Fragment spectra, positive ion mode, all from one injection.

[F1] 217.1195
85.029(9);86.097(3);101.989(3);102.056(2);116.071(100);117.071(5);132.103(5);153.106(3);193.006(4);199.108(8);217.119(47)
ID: Ion C9H17N2O4+, likely [M+H]+ of C9H16N2O4; structure open. Likely class: Carboxylic acids and derivatives. Confidence 0.93. RT = 31 s.
Annotated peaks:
217.119 = precursor
199.108 = C9H15N2O3+ (loss of H2O)
132.103 = C6H14NO2+ (loss of C3H3NO2)
116.071 = C5H10NO2+
85.029 = C4H5O2+
Structure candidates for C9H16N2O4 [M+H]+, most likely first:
H-thr-pro-oh, CC(O)C(N)C(=O)N1CCCC1C(=O)O (0.49)
something else (0.51)

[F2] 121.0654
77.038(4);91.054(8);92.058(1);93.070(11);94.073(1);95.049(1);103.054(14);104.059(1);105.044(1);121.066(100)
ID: The ion is C8H9O+. Confidence 1.00. RT = 33 s.
Annotated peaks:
121.066 = precursor
103.054 = C8H7+ (loss of H2O)
95.049 = C6H7O+ (loss of C2H2)
93.070 = C7H9+ (loss of CO)
91.054 = C7H7+ (loss of CH2O)
77.038 = C6H5+ (loss of C2H4O)

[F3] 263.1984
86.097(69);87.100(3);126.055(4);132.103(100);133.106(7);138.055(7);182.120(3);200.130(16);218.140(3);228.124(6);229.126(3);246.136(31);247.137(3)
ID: The ion is C12H27N2O4+. Likely class: Carboxylic acids and derivatives. Confidence 1.00. RT = 35 s.
Annotated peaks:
200.130 = C10H18NO3+ (loss of C2H9NO)
138.055 = C7H8NO2+
132.103 = C6H14NO2+
86.097 = C5H12N+

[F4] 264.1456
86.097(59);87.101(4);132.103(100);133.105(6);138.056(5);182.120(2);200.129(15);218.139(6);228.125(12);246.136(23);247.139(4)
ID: Ion C11H22NO6+, likely [M+H]+ of C11H21NO6; structure open. Likely class: Carboxylic acids and derivatives. Confidence 0.98. RT = 35 s.
Annotated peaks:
246.136 = C11H20NO5+ (loss of H2O)
228.125 = C11H18NO4+ (loss of 2 H2O)
218.139 = C10H20NO4+ (loss of CH2O2)
200.129 = C10H18NO3+ (loss of CH2O2 + H2O)
138.056 = C7H8NO2+
132.103 = C6H14NO2+
86.097 = C5H12N+
Structure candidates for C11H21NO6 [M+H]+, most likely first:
CC(C)CC(NCC(=O)C(O)C(O)CO)C(=O)O (0.08)
CC(C)CC(NC1OC(CO)C(O)C1O)C(=O)O (in silico) (0.03)
CC(C)CC(NC(=O)CC(O)C(O)CO)C(=O)O (in silico) (0.03)
something else (0.86)

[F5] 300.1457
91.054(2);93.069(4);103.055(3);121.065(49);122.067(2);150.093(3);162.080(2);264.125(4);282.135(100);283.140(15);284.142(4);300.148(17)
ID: Ion C14H22NO6+, likely [M+H]+ of C14H21NO6; structure open. Confidence 1.00. RT = 39 s.
Annotated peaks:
300.148 = precursor
282.135 = C14H20NO5+ (loss of H2O)
121.065 = C8H9O+
Structure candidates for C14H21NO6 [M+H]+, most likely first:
Oc1ccc(CCNCC2(O)OCC(O)C(O)C2O)cc1 (in silico) (0.06)
OCC1OC(O)(CNCCc2ccc(O)cc2)C(O)C1O (in silico) (0.05)
something else (0.89)

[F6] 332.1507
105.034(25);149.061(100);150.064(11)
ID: Best structure, with high confidence: Diethylene glycol dibenzoate, O=C(OCCOCCOC(=O)c1ccccc1)c1ccccc1 (C18H18O5, [M+NH4]+). Likely class: Benzene and substituted derivatives. Confidence 0.97. RT = 40 s.
Annotated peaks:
149.061 = C9H9O2+ (piece *CCOC(=O)c1ccccc1)
105.034 = C7H5O+ benzoyl
Structure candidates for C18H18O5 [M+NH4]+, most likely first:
Diethylene glycol dibenzoate, O=C(OCCOCCOC(=O)c1ccccc1)c1ccccc1 (0.97)
something else (0.03)

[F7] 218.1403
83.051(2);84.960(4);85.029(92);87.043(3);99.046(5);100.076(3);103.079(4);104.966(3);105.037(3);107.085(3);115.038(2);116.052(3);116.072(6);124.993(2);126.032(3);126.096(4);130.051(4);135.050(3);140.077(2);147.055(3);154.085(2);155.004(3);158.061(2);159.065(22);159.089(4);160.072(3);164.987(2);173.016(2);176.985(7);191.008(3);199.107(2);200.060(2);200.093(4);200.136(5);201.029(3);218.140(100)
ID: The ion is C10H20NO4+. Confidence 1.00. RT = 46 s.
Annotated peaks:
218.140 = precursor
159.065 = C7H11O4+ (loss of C3H9N)
130.051 = C5H8NO3+ (loss of C5H12O)
116.072 = C5H10NO2+
85.029 = C4H5O2+

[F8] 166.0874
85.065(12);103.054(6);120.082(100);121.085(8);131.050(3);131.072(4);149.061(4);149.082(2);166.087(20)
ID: The ion is C9H12NO2+. Likely class: Carboxylic acids and derivatives. Confidence 1.00. RT = 56 s.
Annotated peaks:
166.087 = precursor
120.082 = C8H10N+ (loss of CH2O2)
103.054 = C8H7+ (loss of CH5NO2)
85.065 = C5H9O+ (loss of C4H3NO)

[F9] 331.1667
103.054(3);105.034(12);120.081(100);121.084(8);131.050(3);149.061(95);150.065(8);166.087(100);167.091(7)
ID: The ion is C18H23N2O4+. Likely class: Carboxylic acids and derivatives. Confidence 0.99. RT = 64 s.
Annotated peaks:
166.087 = C9H12NO2+
149.061 = C9H9O2+
120.081 = C8H10N+
105.034 = C7H5O+

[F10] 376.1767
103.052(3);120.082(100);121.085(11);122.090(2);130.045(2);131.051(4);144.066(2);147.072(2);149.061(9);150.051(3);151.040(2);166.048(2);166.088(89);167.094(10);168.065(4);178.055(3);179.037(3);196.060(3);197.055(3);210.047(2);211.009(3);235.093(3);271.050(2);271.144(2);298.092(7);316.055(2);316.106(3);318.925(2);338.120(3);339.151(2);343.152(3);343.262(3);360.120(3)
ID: The ion is C20H26NO6+. Likely class: Carboxylic acids and derivatives. Confidence 0.93. RT = 66 s.
Annotated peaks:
166.088 = C9H12NO2+
149.061 = C9H9O2+
120.082 = C8H10N+

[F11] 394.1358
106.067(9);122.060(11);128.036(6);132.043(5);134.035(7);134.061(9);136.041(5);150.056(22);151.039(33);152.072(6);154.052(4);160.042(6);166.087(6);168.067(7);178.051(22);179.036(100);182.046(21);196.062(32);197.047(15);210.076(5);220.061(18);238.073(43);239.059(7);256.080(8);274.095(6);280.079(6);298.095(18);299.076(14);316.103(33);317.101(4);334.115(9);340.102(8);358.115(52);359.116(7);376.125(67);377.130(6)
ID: Ion C15H24NO11+, likely [M+H]+ of C15H23NO11; structure open. Confidence 0.98. RT = 72 s.
Annotated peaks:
376.125 = C15H22NO10+ (loss of H2O)
358.115 = C15H20NO9+ (loss of 2 H2O)
334.115 = C13H20NO9+ (loss of C2H4O2)
316.103 = C13H18NO8+ (loss of C2H6O3)
299.076 = C13H15O8+ (loss of C2H9NO3)
298.095 = C13H16NO7+ (loss of C2H8O4)
274.095 = C11H16NO7+
210.076 = C10H12NO4+
197.047 = C9H9O5+
196.062 = C9H10NO4+
182.046 = C8H8NO4+
178.051 = C9H8NO3+
168.067 = C8H10NO3+
166.087 = C9H12NO2+
154.052 = C7H8NO3+
152.072 = C8H10NO2+
151.039 = C8H7O3+
150.056 = C8H8NO2+
136.041 = C7H6NO2+
134.061 = C8H8NO+
122.060 = C7H8NO+
106.067 = C7H8N+
Structure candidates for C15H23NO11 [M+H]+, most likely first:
CC(=O)NC1C(O)CC(O)(C(=O)O)OC1C(OC(C)=O)C(O)COC(C)=O (0.16)
CC(=O)NC1C(O)CC(O)(C(=O)O)OC1C(O)C(COC(C)=O)OC(C)=O (0.07)
CC(=O)NC(C(O)CC(=O)C(=O)O)C(O)C(OC(C)=O)C(O)COC(C)=O (0.04)
something else (0.73)

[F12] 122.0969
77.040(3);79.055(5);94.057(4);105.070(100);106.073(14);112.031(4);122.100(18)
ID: The ion is C8H12N+. Likely class: Benzene and substituted derivatives. Confidence 1.00. RT = 86 s.
Annotated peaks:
105.070 = C8H9+ (loss of NH3)
79.055 = C6H7+ (loss of C2H5N)

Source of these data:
Source: Homo sapiens
Instrument: maXis
Extract: ethanol extraction
Material: stool
Clinical group: rotavirus vaccine non-responder
Recent antibiotic use: <1 month
Data set: CMI - UVA Fecal Metabolomics 10.11.2018
